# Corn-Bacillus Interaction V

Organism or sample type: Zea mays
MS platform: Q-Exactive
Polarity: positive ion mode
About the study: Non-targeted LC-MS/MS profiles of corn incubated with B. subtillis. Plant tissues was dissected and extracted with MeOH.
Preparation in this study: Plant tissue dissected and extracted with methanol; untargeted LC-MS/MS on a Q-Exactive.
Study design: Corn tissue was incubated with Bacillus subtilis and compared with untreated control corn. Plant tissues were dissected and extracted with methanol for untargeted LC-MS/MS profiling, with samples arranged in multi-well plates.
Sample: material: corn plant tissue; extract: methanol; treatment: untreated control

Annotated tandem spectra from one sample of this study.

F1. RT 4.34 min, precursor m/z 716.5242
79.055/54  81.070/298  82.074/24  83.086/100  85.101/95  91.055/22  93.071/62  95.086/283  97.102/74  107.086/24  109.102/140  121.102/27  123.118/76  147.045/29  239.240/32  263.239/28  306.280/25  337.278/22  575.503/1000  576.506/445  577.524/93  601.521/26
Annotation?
[M+H]+ of PE 34:2, C39H74NO8P (rule-based lipid annotation).
Peak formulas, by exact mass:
575.503: C37H67O4+
109.102: C8H13+
97.102: C7H13+
95.086: C7H11+
85.101: C6H13+
83.086: C6H11+
81.070: C6H9+
79.055: C6H7+

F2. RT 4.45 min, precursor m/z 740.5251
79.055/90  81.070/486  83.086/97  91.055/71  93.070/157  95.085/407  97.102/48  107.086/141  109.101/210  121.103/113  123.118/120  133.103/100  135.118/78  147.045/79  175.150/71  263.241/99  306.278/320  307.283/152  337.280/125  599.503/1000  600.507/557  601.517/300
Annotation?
[M+H]+ of PE 36:4, C41H74NO8P (rule-based lipid annotation).
Peak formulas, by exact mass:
601.517: C39H69O4+
599.503: C39H67O4+
306.278: C20H36NO+
109.101: C8H13+
107.086: C8H11+
97.102: C7H13+
95.085: C7H11+
93.070: C7H9+
91.055: C7H7+
83.086: C6H11+
81.070: C6H9+
79.055: C6H7+

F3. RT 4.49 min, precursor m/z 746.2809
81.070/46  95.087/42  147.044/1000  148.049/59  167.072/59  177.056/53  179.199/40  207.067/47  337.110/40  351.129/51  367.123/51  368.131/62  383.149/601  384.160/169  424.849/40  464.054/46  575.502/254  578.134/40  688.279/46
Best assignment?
Ion C40H44NO13+, likely [M+NH4]+ of C40H40O13; structure open. (p = 0.97).
Peak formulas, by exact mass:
688.279: C38H42NO11+
384.160: C25H22NO3+
383.149: C22H23O6+
367.123: C14H23O11+
351.129: C14H23O10+
147.044: C9H7O2+
81.070: C6H9+
Possible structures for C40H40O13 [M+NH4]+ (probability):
COc1cc(C2OC(c3cc(OC)c(O)c(OC)c3)C(COC(=O)C=Cc3ccc(O)cc3)C2COC(=O)C=Cc2ccc(O)cc2)cc(OC)c1O 0.13
COc1cc(C2OC(c3cc(OC)c(O)c(OC)c3)C(COC(=O)C=Cc3ccc(O)cc3)C2COC(=O)C=Cc2ccc(O)cc2)cc(CO)c1O 0.04
other 0.83

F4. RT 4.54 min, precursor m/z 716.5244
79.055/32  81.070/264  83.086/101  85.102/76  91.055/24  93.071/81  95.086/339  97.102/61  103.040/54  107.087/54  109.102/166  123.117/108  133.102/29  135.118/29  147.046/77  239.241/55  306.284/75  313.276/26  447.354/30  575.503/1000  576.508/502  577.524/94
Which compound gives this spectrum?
Fragments are those of a phosphatidylethanolamine. Mass fits PE 34:2, C39H74NO8P, as [M+H]+.
Peak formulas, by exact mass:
575.503: C37H67O4+
123.117: C9H15+
103.040: C4H7O3+
95.086: C7H11+
93.071: C7H9+
85.102: C6H13+
83.086: C6H11+
81.070: C6H9+

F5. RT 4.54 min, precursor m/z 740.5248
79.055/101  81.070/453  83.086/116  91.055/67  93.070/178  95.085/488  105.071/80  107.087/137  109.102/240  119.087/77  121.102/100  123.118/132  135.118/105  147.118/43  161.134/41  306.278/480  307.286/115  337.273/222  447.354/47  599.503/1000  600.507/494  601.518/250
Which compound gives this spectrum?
Lipid: PE 36:4 (C41H74NO8P, [M+H]+).
Peak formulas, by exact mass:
601.518: C39H69O4+
599.503: C39H67O4+
337.273: C21H37O3+
306.278: C20H36NO+
147.118: C11H15+
95.085: C7H11+
93.070: C7H9+
91.055: C7H7+
83.086: C6H11+
81.070: C6H9+
79.055: C6H7+
